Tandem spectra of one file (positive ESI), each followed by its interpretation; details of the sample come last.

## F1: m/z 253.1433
221.1175 ... 100 C13H17O3+ loss of CH4O
153.0548 ... 55 C8H9O3+
165.0548 ... 53 C9H9O3+ loss of C5H12O
193.1224 ... 47 C12H17O2+ loss of C2H4O2
133.1012 ... 43 C10H13+
137.0598 ... 25 C8H9O2+
147.1169 ... 23 C11H15+
175.1119 ... 20 C12H15O+ loss of C2H6O3
177.1275 ... 19 C12H17O+ loss of C2H4O3
85.0286 ... 18 C4H5O2+
Annotation?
The ion is C14H21O4+. Confidence 1.00. RT 617 s.

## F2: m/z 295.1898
193.1225 ... 100 C12H17O2+
267.1955 ... 90 C16H27O3+ loss of CO
221.1175 ... 77 C13H17O3+ loss of C4H10O
239.1278 ... 62 C13H19O4+ loss of C4H8
179.1068 ... 49 C11H15O2+
165.0548 ... 43 C9H9O3+
101.0234 ... 40 C4H5O3+
175.1119 ... 40 C12H15O+
133.1013 ... 39 C10H13+
183.0655 ... 38 C9H11O4+
Annotation?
The ion is C17H27O4+. Confidence 0.99. RT 617 s.

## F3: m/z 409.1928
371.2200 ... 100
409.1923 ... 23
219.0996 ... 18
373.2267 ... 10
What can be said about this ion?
Unknown. RT 626 s.

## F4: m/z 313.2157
313.2153 ... 100 C21H29O2+ (precursor)
281.1898 ... 51 C20H25O+ loss of CH4O
129.0699 ... 42 C10H9+
263.1789 ... 36 C20H23+ loss of CH6O2
171.1170 ... 35 C13H15+
143.0857 ... 31 C11H11+
157.1014 ... 31 C12H13+
239.1796 ... 27 C18H23+ loss of C3H6O2
185.1326 ... 27 C14H17+
169.1014 ... 27 C13H13+
Identity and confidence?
The ion is C21H29O2+. Confidence 1.00. RT 626 s.

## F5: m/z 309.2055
221.1177 ... 100 C13H17O3+ loss of C5H12O
115.0391 ... 64 C5H7O3+
193.1226 ... 55 C12H17O2+
85.0286 ... 43 C4H5O2+
253.1432 ... 30 C14H21O4+ loss of C4H8
175.1120 ... 21 C12H15O+
133.1013 ... 20 C10H13+
137.0600 ... 19 C8H9O2+
109.1013 ... 18 C8H13+
161.0963 ... 16 C11H13O+
Which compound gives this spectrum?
Ion C18H29O4+, likely [M+H]+ of C18H28O4; structure open. Confidence 0.85. RT 630 s.

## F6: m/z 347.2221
125.0598 ... 100 C7H9O2+
111.0442 ... 46 C6H7O2+
97.0649 ... 40 C6H9O+
153.0548 ... 35 C8H9O3+
147.1169 ... 33 C11H15+
143.0703 ... 27 C7H11O3+
105.0700 ... 16 C8H9+
347.2184 ... 16 C21H31O4+ (precursor)
185.1326 ... 15 C14H17+
119.0856 ... 12 C9H11+
Identity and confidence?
Ion C21H31O4+, likely [M+H]+ of C21H30O4; structure open. Confidence 0.78. RT 632 s.

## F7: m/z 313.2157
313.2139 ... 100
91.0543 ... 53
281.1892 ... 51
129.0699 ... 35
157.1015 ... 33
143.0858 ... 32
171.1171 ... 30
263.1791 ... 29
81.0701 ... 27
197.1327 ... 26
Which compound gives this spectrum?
No annotation. RT 633 s.

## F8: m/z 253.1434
193.1225 ... 100 C12H17O2+ loss of C2H4O2
221.1176 ... 92 C13H17O3+ loss of CH4O
253.1418 ... 17 C14H21O4+ (precursor)
137.0598 ... 14 C8H9O2+
165.0548 ... 10 C9H9O3+ loss of C5H12O
115.0391 ... 5 C5H7O3+
133.1013 ... 4 C10H13+
83.0870 ... 4
Annotation?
Ion C14H21O4+, likely [M+H]+ of C14H20O4; structure open. Confidence 0.98. RT 634 s.
Structure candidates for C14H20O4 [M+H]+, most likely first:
COC(=O)CCC(=O)C1=C(C)C(=O)CCC1(C)C (in silico) 0.09
COC(=O)C1(C)CC2C(=O)CC1(C)C(=O)C2(C)C 0.07
something else 0.84

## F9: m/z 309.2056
137.0599 ... 100 C8H9O2+
277.1799 ... 67 C17H25O3+ loss of CH4O
295.1902 ... 41 C17H27O4+ loss of CH2
221.1175 ... 32 C13H17O3+ loss of C5H12O
193.1226 ... 31 C12H17O2+
133.1014 ... 21 C10H13+
85.0286 ... 21 C4H5O2+
231.1748 ... 21 C16H23O+ loss of C2H6O3
175.1120 ... 20 C12H15O+
249.1849 ... 19 C16H25O2+ loss of C2H4O2
What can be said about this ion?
The ion is C18H29O4+. Confidence 0.98. RT 636 s.

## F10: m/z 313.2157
313.2151 ... 100 C21H29O2+ (precursor)
281.1896 ... 53 C20H25O+ loss of CH4O
129.0700 ... 32 C10H9+
143.0857 ... 30 C11H11+
263.1794 ... 28 C20H23+ loss of CH6O2
171.1170 ... 28 C13H15+
157.1015 ... 27 C12H13+
239.1797 ... 25 C18H23+ loss of C3H6O2
169.1013 ... 25 C13H13+
183.1170 ... 22 C14H15+
Identity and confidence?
The ion is C21H29O2+. Confidence 1.00. RT 639 s.

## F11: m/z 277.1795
137.0598 ... 100 C8H9O2+
81.0700 ... 51 C6H9+
277.1801 ... 43 C17H25O3+ (precursor)
245.1540 ... 32 C16H21O2+ loss of CH4O
119.0856 ... 31 C9H11+
161.0962 ... 30 C11H13O+
109.0650 ... 29 C7H9O+
93.0699 ... 29 C7H9+
95.0856 ... 27 C7H11+
199.1484 ... 25 C15H19+ loss of C2H6O3
Identity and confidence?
The ion is C17H25O3+. Confidence 0.99. RT 641 s.

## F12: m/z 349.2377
125.0598 ... 100 C7H9O2+
349.2357 ... 74 C21H33O4+ (precursor)
153.0548 ... 46 C8H9O3+
111.0442 ... 45 C6H7O2+
143.0705 ... 33 C7H11O3+
97.0649 ... 30 C6H9O+
187.1483 ... 19 C14H19+
317.2110 ... 19 C20H29O3+ loss of CH4O
155.0706 ... 17 C8H11O3+
93.0700 ... 15 C7H9+
Annotation?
The ion is C21H33O4+. Confidence 1.00. RT 645 s.

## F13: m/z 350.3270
151.0967 ... 100 C6H15O4+
89.0598 ... 77
117.0547 ... 69 C5H9O3+
85.1013 ... 26 C6H13+
179.0916 ... 21
133.0860 ... 18
333.3000 ... 11 C19H41O4+ loss of NH3
107.0705 ... 9 C4H11O3+
87.0442 ... 5 C4H7O2+
Which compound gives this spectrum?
Ion C19H44NO4+, likely [M+NH4]+ of C19H40O4; structure open. Likely class: Organooxygen compounds. Confidence 0.99. RT 658 s.
Structure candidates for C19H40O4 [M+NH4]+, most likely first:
2-[2-(2-tridecoxyethoxy)ethoxy]ethanol, CCCCCCCCCCCCCOCCOCCOCCO 0.48
something else 0.52

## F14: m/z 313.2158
313.2154 ... 100 C21H29O2+ (precursor)
281.1900 ... 46 C20H25O+ loss of CH4O
135.0805 ... 44 C9H11O+
93.0700 ... 42 C7H9+
145.1014 ... 39 C11H13+
119.0858 ... 36 C9H11+
129.0699 ... 35 C10H9+
263.1792 ... 34 C20H23+ loss of CH6O2
157.1014 ... 33 C12H13+
147.1170 ... 33 C11H15+
What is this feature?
The ion is C21H29O2+. Confidence 1.00. RT 658 s.

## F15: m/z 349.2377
261.1848 ... 100 C17H25O2+ loss of C4H8O2
317.2111 ... 33 C20H29O3+ loss of CH4O
163.0755 ... 29 C10H11O2+
231.1592 ... 16 C12H23O4+
135.1169 ... 15 C10H15+
153.1275 ... 10 C10H17O+
349.2377 ... 8 C21H33O4+ (precursor)
175.1119 ... 7 C12H15O+
149.0963 ... 5 C10H13O+
107.0856 ... 5 C8H11+
What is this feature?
Ion C21H33O4+, likely [M+H]+ of C21H32O4; structure open. Confidence 0.89. RT 660 s.

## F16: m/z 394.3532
195.1229 ... 100 C8H19O5+
89.0598 ... 85
133.0860 ... 49
177.1123 ... 10
151.0967 ... 9 C6H15O4+
107.0704 ... 8 C4H11O3+
377.3268 ... 6 C21H45O5+ loss of NH3
Best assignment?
Ion C21H48NO5+, likely [M+NH4]+ of C21H44O5; structure open. Likely class: Organooxygen compounds. Confidence 0.98. RT 663 s.
Structure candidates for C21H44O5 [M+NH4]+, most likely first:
2-[2-[2-(2-tridecoxyethoxy)ethoxy]ethoxy]ethanol, CCCCCCCCCCCCCOCCOCCOCCOCCO 0.13
2-[2-[2-(2-tridecan-7-yloxyethoxy)ethoxy]ethoxy]ethanol, CCCCCCC(CCCCCC)OCCOCCOCCOCCO 0.06
CCCCCCCCCCCC(C)OCCOCCOCCOCCO (in silico) 0.04
something else 0.77

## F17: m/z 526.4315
89.0599 ... 100
133.0860 ... 81
177.1125 ... 27
327.2019 ... 25 C14H31O8+
509.4045 ... 20 C27H57O8+ loss of NH3
85.1013 ... 16 C6H13+
109.1011 ... 12 C8H13+
282.1353 ... 9
121.1012 ... 6 C9H13+
447.3455 ... 6
Annotation?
Ion C27H60NO8+, likely [M+NH4]+ of C27H56O8; structure open. Likely class: Organooxygen compounds. Confidence 0.91. RT 667 s.
Structure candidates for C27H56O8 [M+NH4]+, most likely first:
CCCCCCCCCCCCCOCCOCCOCCOCCOCCOCCOCCO 0.19
CCCCCCCCCCCC(C)OCCOCCOCCOCCOCCOCCOCCO (in silico) 0.10
something else 0.71

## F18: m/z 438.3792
89.0599 ... 100
133.0861 ... 67
239.1494 ... 46 C10H23O6+
421.3534 ... 27 C23H49O6+ loss of NH3
85.1014 ... 16 C6H13+
109.1014 ... 10 C8H13+
177.1121 ... 10
Annotation?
Ion C23H52NO6+, likely [M+NH4]+ of C23H48O6; structure open. Likely class: Organooxygen compounds. Confidence 0.97. RT 668 s.
Structure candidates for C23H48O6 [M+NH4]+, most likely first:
2-[2-[2-[2-(2-tridecoxyethoxy)ethoxy]ethoxy]ethoxy]ethanol, CCCCCCCCCCCCCOCCOCCOCCOCCOCCO 0.30
something else 0.70

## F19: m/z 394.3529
89.0599 ... 100
195.1228 ... 69 C8H19O5+
133.0862 ... 51
377.3293 ... 32
85.1013 ... 17 C6H13+
177.1120 ... 10
151.0965 ... 9 C6H15O4+
107.0704 ... 7 C4H11O3+
378.3719 ... 5
317.2109 ... 5
Identity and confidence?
Ion C21H48NO5+, likely [M+NH4]+ of C21H44O5; structure open. Likely class: Organooxygen compounds. Confidence 0.96. RT 669 s.
Structure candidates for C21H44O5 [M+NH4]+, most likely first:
2-[2-[2-(2-tridecoxyethoxy)ethoxy]ethoxy]ethanol, CCCCCCCCCCCCCOCCOCCOCCOCCO 0.13
2-[2-[2-(2-tridecan-7-yloxyethoxy)ethoxy]ethoxy]ethanol, CCCCCCC(CCCCCC)OCCOCCOCCOCCO 0.06
CCCCCCCCCCCC(C)OCCOCCOCCOCCO (in silico) 0.04
something else 0.77

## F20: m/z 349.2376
317.2112 ... 100 C20H29O3+ loss of CH4O
261.1850 ... 81 C17H25O2+ loss of C4H8O2
163.0756 ... 75 C10H11O2+
231.1594 ... 54 C12H23O4+
135.1169 ... 44 C10H15+
153.1276 ... 31 C10H17O+
349.2375 ... 21 C21H33O4+ (precursor)
175.1118 ... 17 C12H15O+
107.0856 ... 15 C8H11+
149.0964 ... 15 C10H13O+
What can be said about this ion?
Ion C21H33O4+, likely [M+H]+ of C21H32O4; structure open. Confidence 0.90. RT 670 s.

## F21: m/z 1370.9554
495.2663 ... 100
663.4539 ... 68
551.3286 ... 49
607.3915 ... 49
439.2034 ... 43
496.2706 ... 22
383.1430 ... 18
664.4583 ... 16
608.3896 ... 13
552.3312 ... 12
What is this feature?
Not annotated. RT 689 s.

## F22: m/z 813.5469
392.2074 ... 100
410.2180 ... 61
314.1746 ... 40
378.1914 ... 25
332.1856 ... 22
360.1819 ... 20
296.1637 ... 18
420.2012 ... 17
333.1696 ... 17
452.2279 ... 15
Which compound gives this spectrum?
Unknown. RT 689 s.

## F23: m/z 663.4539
495.2662 ... 100 C30H40O4P+
439.2035 ... 61 C26H32O4P+
551.3287 ... 51 C34H48O4P+
383.1411 ... 38 C22H24O4P+
607.3919 ... 29 C38H56O4P+ loss of C4H8
327.0779 ... 22
663.4538 ... 7 C42H64O4P+ (precursor)
Best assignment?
Tris(2,4-di-tert-butylphenyl)phosphate, C42H63O4P, [M+H]+, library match (level 2). SMILES CC(C)(C)c1ccc(OP(=O)(Oc2ccc(C(C)(C)C)cc2C(C)(C)C)Oc2ccc(C(C)(C)C)cc2C(C)(C)C)c(C(C)(C)C)c1 Stereochemistry is not determined. May be an in-source fragment of F21. RT 690 s.

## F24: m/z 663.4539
495.2661 ... 100 C30H40O4P+
439.2029 ... 53 C26H32O4P+
551.3289 ... 52 C34H48O4P+
383.1417 ... 34 C22H24O4P+
607.3918 ... 26 C38H56O4P+ loss of C4H8
327.0781 ... 21
Identity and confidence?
C42H63O4P, seen as [M+H]+. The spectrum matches Tris(2,4-di-tert-butylphenyl)phosphate, CC(C)(C)c1ccc(OP(=O)(Oc2ccc(C(C)(C)C)cc2C(C)(C)C)Oc2ccc(C(C)(C)C)cc2C(C)(C)C)c(C(C)(C)C)c1 (MSI level 2). RT 696 s.

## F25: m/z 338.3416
338.3419 ... 100 C22H44NO+ (precursor)
97.1013 ... 62 C7H13+
83.0857 ... 62 C6H11+
321.3152 ... 45 C22H41O+ loss of NH3
303.3042 ... 40 C22H39+ loss of H2O + NH3
95.0856 ... 39 C7H11+
81.0701 ... 39 C6H9+
135.1169 ... 32 C10H15+
121.1013 ... 29 C9H13+
111.1169 ... 29 C8H15+
Best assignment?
Ion C22H44NO+, likely [M+H]+ of C22H43NO; structure open. Confidence 0.96. RT 746 s.

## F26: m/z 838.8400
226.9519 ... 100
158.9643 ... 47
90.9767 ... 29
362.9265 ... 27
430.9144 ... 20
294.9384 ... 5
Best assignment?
Not annotated. RT 757 s.

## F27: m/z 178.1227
178.1228 ... 100 C11H16NO+ (precursor)
119.0492 ... 43 C8H7O+ loss of C3H9N
91.0543 ... 14 C7H7+ loss of C4H9NO
129.9524 ... 3
131.9742 ... 2
147.9625 ... 2
What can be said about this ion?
The ion is C11H16NO+. Confidence 1.00. RT 875 s.
Structure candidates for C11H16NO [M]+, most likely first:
trimethyl(phenacyl)azanium, C[N+](C)(C)CC(=O)c1ccccc1 0.51
something else 0.49

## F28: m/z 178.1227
178.1229 ... 100 C11H16NO+ (precursor)
119.0493 ... 44 C8H7O+ loss of C3H9N
91.0543 ... 13 C7H7+ loss of C4H9NO
131.9746 ... 3
147.9635 ... 2
Best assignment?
The ion is C11H16NO+. Confidence 1.00. RT 887 s.
Structure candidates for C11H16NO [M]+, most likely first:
[(E)-2-(4-hydroxyphenyl)ethenyl]-trimethylazanium, C[N+](C)(C)C=Cc1ccc(O)cc1 0.12
trimethyl(phenacyl)azanium, C[N+](C)(C)CC(=O)c1ccccc1 0.10
trimethyl-(4-methylbenzoyl)azanium, Cc1ccc(C(=O)[N+](C)(C)C)cc1 0.06
(2-formylphenyl)methyl-trimethylazanium, C[N+](C)(C)Cc1ccccc1C=O 0.05
something else 0.67

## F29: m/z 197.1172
179.1068 ... 100 C11H15O2+ loss of H2O
197.1153 ... 67 C11H17O3+ (precursor)
135.1169 ... 50 C10H15+ loss of CH2O3
107.0857 ... 35 C8H11+ loss of C3H6O3
133.1014 ... 34 C10H13+ loss of CH2O2 + H2O
161.0963 ... 32 C11H13O+ loss of 2 H2O
137.0600 ... 13 C8H9O2+ loss of C3H8O
155.0932 ... 12
93.0700 ... 11 C7H9+
137.0961 ... 11 C9H13O+ loss of C2H4O2
Which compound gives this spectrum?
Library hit: Loliolide; C11H16O3; [M+H]+; CC1(C)CC(O)CC2(C)OC(=O)C=C12. Class: Benzofurans. RT 900 s.

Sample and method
Sample origin: Pseudo-nitzschia delicatissima
Instrument: Q-Exactive
Study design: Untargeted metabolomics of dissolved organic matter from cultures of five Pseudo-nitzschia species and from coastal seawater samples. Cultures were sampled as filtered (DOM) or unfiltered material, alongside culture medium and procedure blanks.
Extract: filtered (DOM)
Material: culture dissolved organic matter
Dataset: Pseudonitzschia Metabolomes
Keywords: Pseudonitzschia, DOM, Non-targted metabolomics
Accession: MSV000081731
